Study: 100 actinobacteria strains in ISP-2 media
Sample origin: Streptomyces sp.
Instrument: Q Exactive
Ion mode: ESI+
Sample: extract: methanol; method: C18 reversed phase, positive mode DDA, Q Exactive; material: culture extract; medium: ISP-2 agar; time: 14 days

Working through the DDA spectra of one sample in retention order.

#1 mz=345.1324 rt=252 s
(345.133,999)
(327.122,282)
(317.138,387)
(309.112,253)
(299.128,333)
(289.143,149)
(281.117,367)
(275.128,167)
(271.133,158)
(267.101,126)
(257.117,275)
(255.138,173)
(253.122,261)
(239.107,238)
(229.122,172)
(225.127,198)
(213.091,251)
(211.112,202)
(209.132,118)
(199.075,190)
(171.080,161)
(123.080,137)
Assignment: Ion formula C19H21O6+; adduct and structure open.
Assigned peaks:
- 123.080 = C8H11O+
- 171.080 = C12H11O+ (loss of C7H10O5)
- 199.075 = C13H11O2+ (loss of C6H10O4)
- 209.132 = C16H17+ (loss of C3H4O6)
- 211.112 = C15H15O+ (loss of C4H6O5)
- 213.091 = C14H13O2+ (loss of C5H8O4)
- 225.127 = C16H17O+ (loss of C3H4O5)
- 229.122 = C15H17O2+ (loss of C4H4O4)
- 239.107 = C16H15O2+ (loss of C3H6O4)
- 253.122 = C17H17O2+ (loss of C2H4O4)
- 255.138 = C17H19O2+ (loss of C2H2O4)
- 257.117 = C16H17O3+ (loss of C3H4O3)
- 267.101 = C17H15O3+ (loss of C2H6O3)
- 271.133 = C17H19O3+ (loss of C2H2O3)
- 275.128 = C16H19O4+ (loss of C3H2O2)
- 281.117 = C18H17O3+ (loss of CH2O2 + H2O)
- 289.143 = C17H21O4+ (loss of C2O2)
- 299.128 = C18H19O4+ (loss of CH2O2)
- 309.112 = C19H17O4+ (loss of 2 H2O)
- 327.122 = C19H19O5+ (loss of H2O)

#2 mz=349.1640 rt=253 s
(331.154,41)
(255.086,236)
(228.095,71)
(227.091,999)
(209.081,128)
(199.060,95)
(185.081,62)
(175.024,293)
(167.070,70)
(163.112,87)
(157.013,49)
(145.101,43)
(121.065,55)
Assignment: Best ion formula, uncertain: C19H25O6+.
Assigned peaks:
- 121.065 = C8H9O+
- 145.101 = C11H13+
- 157.013 = C6H5O5+ (loss of C13H20O)
- 163.112 = C11H15O+ (loss of C8H10O5)
- 167.070 = C9H11O3+ (loss of C10H14O3)
- 175.024 = C6H7O6+ (loss of C13H18)
- 185.081 = C9H13O4+ (loss of C10H12O2)
- 199.060 = C9H11O5+ (loss of C10H14O)
- 209.081 = C11H13O4+ (loss of C8H12O2)
- 227.091 = C11H15O5+ (loss of C8H10O)
- 255.086 = C12H15O6+ (loss of C7H10)
- 331.154 = C19H23O5+ (loss of H2O)

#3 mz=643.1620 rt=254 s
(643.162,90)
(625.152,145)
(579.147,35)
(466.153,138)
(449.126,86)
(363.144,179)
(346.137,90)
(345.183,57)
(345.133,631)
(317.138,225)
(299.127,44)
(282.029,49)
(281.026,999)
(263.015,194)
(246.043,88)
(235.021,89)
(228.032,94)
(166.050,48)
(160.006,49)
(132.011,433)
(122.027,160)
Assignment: Formula only (level 4): ion C24H30F3N2O15+; adduct uncertain.
Assigned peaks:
- 122.027 = C6H3FN2+•
- 166.050 = C8H8NO3+
- 228.032 = C6H8F2NO6+
- 246.043 = C6H10F2NO7+
- 625.152 = C24H28F3N2O14+ (loss of H2O)
- 643.162 = precursor

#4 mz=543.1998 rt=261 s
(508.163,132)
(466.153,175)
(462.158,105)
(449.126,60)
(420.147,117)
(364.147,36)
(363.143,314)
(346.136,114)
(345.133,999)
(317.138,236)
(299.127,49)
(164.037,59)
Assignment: Likely formula C24H31NO10S ([M+NH4]+, ion C24H35N2O10S+).
Assigned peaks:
- 164.037 = C5H10NO3S+
- 420.147 = C21H26NO6S+ (loss of C3H9NO4)
- 449.126 = C22H25O8S+ (loss of C2H10N2O2)
- 462.158 = C23H28NO7S+ (loss of CH7NO3)
- 466.153 = C22H28NO8S+ (loss of C2H7NO2)
- 508.163 = C24H30NO9S+ (loss of H2O + NH3)

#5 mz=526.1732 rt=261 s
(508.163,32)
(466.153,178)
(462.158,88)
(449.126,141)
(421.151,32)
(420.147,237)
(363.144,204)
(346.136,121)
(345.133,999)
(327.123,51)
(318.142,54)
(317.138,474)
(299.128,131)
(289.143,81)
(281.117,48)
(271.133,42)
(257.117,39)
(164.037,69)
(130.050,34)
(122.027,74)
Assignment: Likely formula C24H31NO10S ([M+H]+, ion C24H32NO10S+).
Assigned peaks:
- 122.027 = C3H8NO2S+
- 164.037 = C5H10NO3S+
- 271.133 = C17H19O3+
- 281.117 = C18H17O3+
- 289.143 = C17H21O4+
- 299.128 = C18H19O4+
- 327.123 = C19H19O5+ (loss of C5H13NO5S)
- 420.147 = C21H26NO6S+ (loss of C3H6O4)
- 449.126 = C22H25O8S+ (loss of C2H7NO2)
- 462.158 = C23H28NO7S+ (loss of CH2O2 + H2O)
- 466.153 = C22H28NO8S+ (loss of C2H4O2)
